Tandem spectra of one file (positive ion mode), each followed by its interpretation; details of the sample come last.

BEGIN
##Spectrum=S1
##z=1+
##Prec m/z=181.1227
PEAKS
82.0653 | 3
93.0700 | 3
95.0858 | 3
97.0651 | 2
105.0343 | 2
107.0858 | 3
108.0809 | 2
111.9688 | 4
121.1014 | 14 "C9H13+ (loss of C2H4O2)"
122.0968 | 2
123.0444 | 2
123.0807 | 100 "C8H11O+ (loss of C3H6O)"
135.0810 | 2
135.1175 | 3
136.1129 | 3
138.1283 | 4
139.0759 | 3
150.0920 | 2
162.0919 | 2
163.0752 | 2
163.1124 | 4 "C11H15O+ (loss of H2O)"
164.1076 | 4
END
Composition C11H17O2+; not identified further. (p = 1.00). Observed at 186 s.

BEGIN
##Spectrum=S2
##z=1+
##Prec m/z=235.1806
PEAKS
58.0656 | 15 "C3H8N+ (loss of C11H15NO)"
70.0656 | 4
88.1122 | 29 "C5H14N+ (loss of C9H9NO)"
97.0649 | 4
99.0807 | 6 "C6H11O+ (loss of C8H12N2)"
100.0759 | 3
101.0598 | 2
105.0702 | 2
109.0651 | 2
111.0442 | 2
120.0811 | 100 "C8H10N+ (loss of C6H13NO)"
121.0845 | 5
136.0762 | 2
140.1438 | 20 "C9H18N+ (loss of C5H5NO)"
162.1280 | 2
175.1109 | 2
176.1070 | 2
217.0978 | 2
217.1340 | 3
218.1176 | 4
218.1539 | 2
235.1801 | 12 "C14H23N2O+ (precursor)"
END
Ion C14H23N2O+, likely [M+H]+ of C14H22N2O; structure open. (p = 0.88). Observed at 189 s.

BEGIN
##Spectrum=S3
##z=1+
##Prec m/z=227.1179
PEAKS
81.0701 | 3
86.0965 | 3
95.0858 | 3
97.0648 | 4 "C6H9O+ (loss of C8H6N2)"
109.0651 | 17 "C7H9O+ (loss of C7H6N2)"
111.0442 | 8
113.0598 | 6
115.0391 | 3
121.1014 | 8
123.0808 | 27 "C8H11O+ (loss of C6H4N2)"
135.0807 | 4 "C9H11O+ (loss of C5H4N2)"
139.1120 | 3
149.0712 | 90 "C8H9N2O+ (loss of C6H6)"
149.0966 | 7 "C10H13O+ (loss of C4H2N2)"
150.0747 | 5
163.1118 | 3
167.1076 | 5
169.0861 | 16
173.0974 | 3
191.1069 | 6
209.1183 | 3
227.1182 | 100 "C14H15N2O+ (precursor)"
END
Composition C14H15N2O+; not identified further. (p = 0.92). Observed at 201 s.

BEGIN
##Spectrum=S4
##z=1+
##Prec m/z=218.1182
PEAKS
70.0657 | 5 "C4H8N+ (loss of C9H8O2)"
91.0543 | 4 "C7H7+ (loss of C6H9NO2)"
95.0856 | 6 "C7H11+ (loss of C6H5NO2)"
97.0651 | 5 "C6H9O+ (loss of C7H7NO)"
105.0701 | 12 "C8H9+ (loss of C5H7NO2)"
113.0601 | 5 "C6H9O2+ (loss of C7H7N)"
113.0963 | 9 "C7H13O+ (loss of C6H3NO)"
120.0812 | 6 "C8H10N+ (loss of C5H6O2)"
121.0651 | 6 "C8H9O+ (loss of C5H7NO)"
123.0807 | 14 "C8H11O+ (loss of C5H5NO)"
131.0496 | 8 "C9H7O+ (loss of C4H9NO)"
137.0967 | 5 "C9H13O+ (loss of C4H3NO)"
141.0911 | 13 "C8H13O2+ (loss of C5H3N)"
148.1125 | 10 "C10H14N+ (loss of C3H2O2)"
165.0911 | 5 "C10H13O2+ (loss of C3H3N)"
176.1073 | 5 "C11H14NO+ (loss of C2H2O)"
183.1016 | 8
187.0757 | 17 "C12H11O2+ (loss of CH5N)"
190.1227 | 4 "C12H16NO+ (loss of CO)"
200.1075 | 100 "C13H14NO+ (loss of H2O)"
201.1115 | 14
218.1185 | 35 "C13H16NO2+ (precursor)"
END
Ion C13H16NO2+, likely [M+H]+ of C13H15NO2; structure open. (p = 0.77). Observed at 201 s.

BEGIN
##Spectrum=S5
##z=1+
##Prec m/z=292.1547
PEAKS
70.0655 | 14 "C4H8N+"
97.0650 | 13 "C6H9O+ (loss of C10H13NO3)"
99.0442 | 8 "C5H7O2+ (loss of C11H15NO2)"
99.0805 | 15 "C6H11O+ (loss of C10H11NO3)"
101.0599 | 8 "C5H9O2+ (loss of C11H13NO2)"
109.0650 | 9 "C7H9O+ (loss of C9H13NO3)"
123.0806 | 8 "C8H11O+ (loss of C8H11NO3)"
126.0554 | 12 "C6H8NO2+ (loss of C10H14O2)"
169.0864 | 10 "C9H13O3+ (loss of C7H9NO)"
190.0858 | 8 "C11H12NO2+ (loss of C5H10O2)"
201.0553 | 46
218.0816 | 42 "C12H12NO3+ (loss of C4H10O)"
232.1337 | 16 "C14H18NO2+ (loss of C2H4O2)"
233.0816 | 33 "C13H13O4+ (loss of C3H9N)"
242.1176 | 15 "C15H16NO2+ (loss of CH6O2)"
243.1020 | 100 "C15H15O3+ (loss of CH7NO)"
244.1056 | 12
250.1075 | 76 "C13H16NO4+ (loss of C3H6)"
260.1286 | 78 "C15H18NO3+ (loss of CH4O)"
261.1334 | 10
275.1274 | 31 "C16H19O4+ (loss of NH3)"
292.1519 | 16 "C16H22NO4+ (precursor)"
END
Best ion formula, uncertain: C16H22NO4+. (p = 0.88). Observed at 203 s.

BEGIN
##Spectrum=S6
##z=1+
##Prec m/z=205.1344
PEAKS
81.0701 | 5 "C6H9+ (loss of C6H8N2O)"
94.0653 | 4 "C6H8N+ (loss of C6H9NO)"
108.0811 | 5 "C7H10N+ (loss of C5H7NO)"
109.0651 | 25 "C7H9O+ (loss of C5H8N2)"
110.0608 | 3 "C6H8NO+ (loss of C6H9N)"
110.0682 | 4
123.0812 | 6 "C8H11O+ (loss of C4H6N2)"
127.0761 | 4
132.0808 | 3 "C9H10N+ (loss of C3H7NO)"
138.0925 | 3 "C8H12NO+ (loss of C4H5N)"
145.0654 | 3 "C10H9O+ (loss of C2H8N2)"
146.0971 | 5 "C10H12N+ (loss of C2H5NO)"
160.1119 | 4 "C11H14N+ (loss of CH3NO)"
162.1281 | 3 "C11H16N+ (loss of HNCO)"
163.0874 | 4 "C9H11N2O+ (loss of C3H6)"
163.1237 | 4 "C10H15N2+ (loss of C2H2O)"
169.0858 | 17
170.0890 | 4
177.1394 | 5 "C11H17N2+ (loss of CO)"
188.1079 | 6 "C12H14NO+ (loss of NH3)"
188.1438 | 8
205.1344 | 100 "C12H17N2O+ (precursor)"
END
Composition C12H17N2O+; not identified further. (p = 0.97). Observed at 204 s.

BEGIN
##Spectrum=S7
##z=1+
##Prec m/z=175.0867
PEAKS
91.0543 | 1 "C7H7+ (loss of C3H4N2O)"
94.0286 | 1 "C5H4NO+ (loss of C5H7N)"
96.0444 | 1 "C5H6NO+ (loss of C5H5N)"
97.0649 | 1 "C6H9O+ (loss of C4H2N2)"
117.0698 | 1 "C9H9+ (loss of CH2N2O)"
129.0701 | 1
131.0858 | 2
146.0967 | 1
147.0557 | 2 "C8H7N2O+ (loss of C2H4)"
147.0914 | 1 "C9H11N2+ (loss of CO)"
158.0599 | 1 "C10H8NO+ (loss of NH3)"
159.0809 | 1
175.0868 | 100 "C10H11N2O+ (precursor)"
END
Composition C10H11N2O+; not identified further. (p = 0.98). Observed at 204 s.
Possible structures for C10H10N2O [M+H]+ (probability): 2,3-dihydro-1H-pyrazolo[1,2-a]indazol-5-one, O=c1c2ccccc2n2n1CCC2: 0.13 | 2-oxo-5,6,7,8-tetrahydro-1H-quinoline-3-carbonitrile, N#Cc1cc2c([nH]c1=O)CCCC2: 0.04 | other: 0.83

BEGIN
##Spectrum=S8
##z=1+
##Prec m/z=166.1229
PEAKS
69.0704 | 7 "C5H9+ (loss of C5H7NO)"
70.0543 | 6
79.0542 | 6 "C6H7+ (loss of C4H9NO)"
81.0700 | 41 "C6H9+ (loss of C4H7NO)"
84.0355 | 5
84.9599 | 39
97.0657 | 6 "C6H9O+ (loss of C4H7N)"
98.0601 | 26 "C5H8NO+ (loss of C5H8)"
109.0650 | 100 "C7H9O+ (loss of C3H7N)"
109.1012 | 13 "C8H13+ (loss of C2H3NO)"
111.0443 | 36
112.0758 | 19 "C6H10NO+ (loss of C4H6)"
121.1019 | 5 "C9H13+ (loss of CH3NO)"
123.0806 | 50 "C8H11O+ (loss of C2H5N)"
123.1170 | 6 "C9H15+ (loss of HNCO)"
126.1282 | 6
127.0755 | 18
128.0196 | 7
139.1124 | 6 "C9H15O+ (loss of HCN)"
145.0094 | 13
146.0299 | 6
END
Composition C10H16NO+; not identified further. (p = 0.99). Observed at 215 s.

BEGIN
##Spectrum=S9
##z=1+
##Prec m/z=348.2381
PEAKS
70.0657 | 11
71.0494 | 6 "C4H7O+"
86.0967 | 8
93.0702 | 8 "C7H9+"
95.0855 | 7 "C7H11+"
97.0649 | 35 "C6H9O+"
99.0440 | 19 "C5H7O2+"
101.0602 | 7 "C5H9O2+"
107.0858 | 7 "C8H11+"
109.0650 | 23 "C7H9O+"
109.1013 | 6 "C8H13+"
111.0805 | 14 "C7H11O+"
113.0603 | 25 "C6H9O2+"
115.0754 | 9 "C6H11O2+"
123.0806 | 16 "C8H11O+"
123.1175 | 6 "C9H15+"
125.0607 | 6 "C7H9O2+"
125.0964 | 7 "C8H13O+"
127.0755 | 10 "C7H11O2+"
153.0910 | 9 "C9H13O2+ (loss of C8H21NO4)"
169.0867 | 27 "C9H13O3+ (loss of C8H21NO3)"
184.1125 | 100 "C13H14N+ (loss of C4H20O6)"
END
Composition C17H34NO6+; not identified further. (p = 0.95). Observed at 219 s.

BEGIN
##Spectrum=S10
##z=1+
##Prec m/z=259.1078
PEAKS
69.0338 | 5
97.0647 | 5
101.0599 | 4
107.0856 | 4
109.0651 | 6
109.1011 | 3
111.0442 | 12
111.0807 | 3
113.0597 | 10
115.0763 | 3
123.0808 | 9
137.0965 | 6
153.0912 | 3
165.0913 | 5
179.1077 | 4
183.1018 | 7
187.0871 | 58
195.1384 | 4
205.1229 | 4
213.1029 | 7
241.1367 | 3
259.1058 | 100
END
No annotation. Observed at 226 s.

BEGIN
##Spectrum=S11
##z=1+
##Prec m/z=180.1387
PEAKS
52.0012 | 1
81.0699 | 2
93.0700 | 3 "C7H9+ (loss of C4H9NO)"
95.0492 | 2
95.0854 | 2 "C7H11+ (loss of C4H7NO)"
98.0599 | 4 "C5H8NO+ (loss of C6H10)"
109.1018 | 3 "C8H13+ (loss of C3H5NO)"
110.0602 | 6 "C6H8NO+ (loss of C5H10)"
111.9683 | 5
121.1013 | 12 "C9H13+ (loss of C2H5NO)"
123.0442 | 3
123.0807 | 57 "C8H11O+ (loss of C3H7N)"
124.0763 | 14 "C7H10NO+ (loss of C4H8)"
129.9804 | 2
137.0968 | 3 "C9H13O+ (loss of C2H5N)"
138.0916 | 7 "C8H12NO+ (loss of C3H6)"
139.0751 | 2
139.9635 | 2
162.0900 | 2
162.1276 | 3 "C11H16N+ (loss of H2O)"
180.1385 | 100 "C11H18NO+ (precursor)"
END
Composition C11H18NO+; not identified further. (p = 1.00). Observed at 230 s.

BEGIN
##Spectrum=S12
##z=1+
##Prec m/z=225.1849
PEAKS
69.0702 | 5 "C5H9+ (loss of C9H16O2)"
81.0701 | 6 "C6H9+ (loss of C8H16O2)"
83.0857 | 5 "C6H11+ (loss of C8H14O2)"
85.0650 | 7 "C5H9O+ (loss of C9H16O)"
93.0700 | 7 "C7H9+ (loss of C7H16O2)"
95.0857 | 10 "C7H11+ (loss of C7H14O2)"
101.9497 | 8
107.0857 | 17 "C8H11+ (loss of C6H14O2)"
109.1014 | 20 "C8H13+ (loss of C6H12O2)"
113.0598 | 4
119.0857 | 16 "C9H11+ (loss of C5H14O2)"
121.1014 | 11 "C9H13+ (loss of C5H12O2)"
123.0805 | 4
123.1169 | 4 "C9H15+ (loss of C5H10O2)"
133.1015 | 6
147.1166 | 3
149.1328 | 100 "C11H17+ (loss of C3H8O2)"
150.1359 | 6
163.1486 | 5 "C12H19+ (loss of C2H6O2)"
165.0915 | 4
180.1747 | 6
189.1643 | 7 "C14H21+ (loss of 2 H2O)"
END
Ion C14H25O2+, likely [M+H]+ of C14H24O2; structure open. (p = 0.90). Observed at 238 s.

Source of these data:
Organism: Homo sapiens
Mass spectrometer: Q Exactive
Run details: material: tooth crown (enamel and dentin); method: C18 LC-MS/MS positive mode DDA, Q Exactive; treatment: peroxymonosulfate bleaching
Title: phase 3 300 human teeth samples
